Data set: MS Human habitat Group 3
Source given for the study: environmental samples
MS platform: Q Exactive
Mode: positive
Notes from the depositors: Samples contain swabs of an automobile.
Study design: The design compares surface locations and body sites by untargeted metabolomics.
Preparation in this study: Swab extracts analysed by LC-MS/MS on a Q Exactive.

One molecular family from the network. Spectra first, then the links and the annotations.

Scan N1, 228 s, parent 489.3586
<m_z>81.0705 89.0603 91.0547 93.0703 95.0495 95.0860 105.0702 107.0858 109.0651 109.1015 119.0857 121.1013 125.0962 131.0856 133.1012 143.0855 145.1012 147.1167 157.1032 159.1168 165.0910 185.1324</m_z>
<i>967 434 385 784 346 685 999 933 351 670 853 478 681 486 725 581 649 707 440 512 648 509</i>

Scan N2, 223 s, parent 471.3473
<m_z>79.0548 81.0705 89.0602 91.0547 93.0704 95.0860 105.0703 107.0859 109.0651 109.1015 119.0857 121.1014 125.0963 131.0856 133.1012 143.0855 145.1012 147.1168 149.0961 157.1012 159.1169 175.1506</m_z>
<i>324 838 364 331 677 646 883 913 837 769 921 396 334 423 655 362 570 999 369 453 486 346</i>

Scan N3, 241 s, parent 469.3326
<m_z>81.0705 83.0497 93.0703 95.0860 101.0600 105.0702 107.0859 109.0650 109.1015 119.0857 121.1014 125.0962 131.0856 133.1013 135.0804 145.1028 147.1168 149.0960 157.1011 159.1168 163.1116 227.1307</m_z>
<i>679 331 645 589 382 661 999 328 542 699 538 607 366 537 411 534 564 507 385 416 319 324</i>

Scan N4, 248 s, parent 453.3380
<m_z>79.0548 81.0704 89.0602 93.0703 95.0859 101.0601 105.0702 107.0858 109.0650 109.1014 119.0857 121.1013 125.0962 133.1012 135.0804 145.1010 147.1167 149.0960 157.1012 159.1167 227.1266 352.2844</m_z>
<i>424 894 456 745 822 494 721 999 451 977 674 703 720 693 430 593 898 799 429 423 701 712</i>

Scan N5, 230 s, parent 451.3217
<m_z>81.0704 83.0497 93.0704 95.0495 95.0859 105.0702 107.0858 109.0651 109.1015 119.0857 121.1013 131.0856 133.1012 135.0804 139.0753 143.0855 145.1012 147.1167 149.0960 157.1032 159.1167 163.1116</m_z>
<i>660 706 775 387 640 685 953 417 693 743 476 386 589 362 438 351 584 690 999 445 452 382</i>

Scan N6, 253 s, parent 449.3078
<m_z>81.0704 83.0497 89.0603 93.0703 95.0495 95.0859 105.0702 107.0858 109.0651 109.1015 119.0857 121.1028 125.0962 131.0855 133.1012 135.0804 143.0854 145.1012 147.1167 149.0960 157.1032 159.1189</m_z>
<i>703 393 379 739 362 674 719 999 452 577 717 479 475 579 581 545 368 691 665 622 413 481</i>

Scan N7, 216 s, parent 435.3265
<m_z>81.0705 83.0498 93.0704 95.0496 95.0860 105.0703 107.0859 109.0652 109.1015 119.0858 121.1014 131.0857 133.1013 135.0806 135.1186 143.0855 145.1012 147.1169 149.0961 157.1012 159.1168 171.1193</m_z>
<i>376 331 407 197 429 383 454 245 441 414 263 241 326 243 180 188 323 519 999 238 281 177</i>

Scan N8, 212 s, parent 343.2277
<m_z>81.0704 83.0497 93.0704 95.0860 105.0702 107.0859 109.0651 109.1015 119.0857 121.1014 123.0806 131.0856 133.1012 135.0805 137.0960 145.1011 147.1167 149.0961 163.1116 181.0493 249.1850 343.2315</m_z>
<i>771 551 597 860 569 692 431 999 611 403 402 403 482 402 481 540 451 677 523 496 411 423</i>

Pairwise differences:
N5 to N3: +18.0109, +H2O
N3 to N1: +20.0259, +H4O
N4 to N3: +15.9947, +O
N7 to N5: +15.9952, +O
N5 to N2: +20.0255, +H4O
N6 to N5: +2.0140, +H2
N8 to N5: +108.0941, +C8H12

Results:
N3: [M+H]+ of C30H44O4; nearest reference C12CCC3(C)C(C(=O)CC4=C5CC(C)(C(=O)O)CCC5(C)CCC43C)C1(C)CCC(=O)C2(C)C, or a close isomer.
N5: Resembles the [M+H]+ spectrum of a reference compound (CC1(C(=O)O)CCC2(C)CCC3(C)C(=C2C1)CC(=O)C1C2(C)CCC(=O)C(C)(C)C2CCC13C, m/z 469.3312); the precursor differs by -H2O. That gives C30H43O3+. Most simply water lost: an anhydro form, or an in-source dehydration ion of the same compound, position undetermined. The formula is firmer than the structure.
N1: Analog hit: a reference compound | CC(C(O)C=CC(C)(C)O)C1CCC2(C)C3C(=O)C=C4C(CCC(O)C4(C)C)C3(C)CCC12C | [M+H]+ | delta +15.9949 | +O. Ion C30H49O5+, neutral C30H48O5. The link is tentative.
N4: Composition C30H45O3+; not identified further. Likely class: Prenol lipids.
N7: Composition C30H43O2+; not identified further. Likely class: Prenol lipids.
N2: Likely formula C30H46O4 ([M+H]+, ion C30H47O4+).
N6: analog of N5 with -H2: C30H40O3 as [M+H]+ (level 3).
N8: Main product ions: 109.1015 C8H13+, 107.0859 C8H11+, 95.0860 C7H11+, 81.0704 C6H9+. Composition C22H31O3+; not identified further.
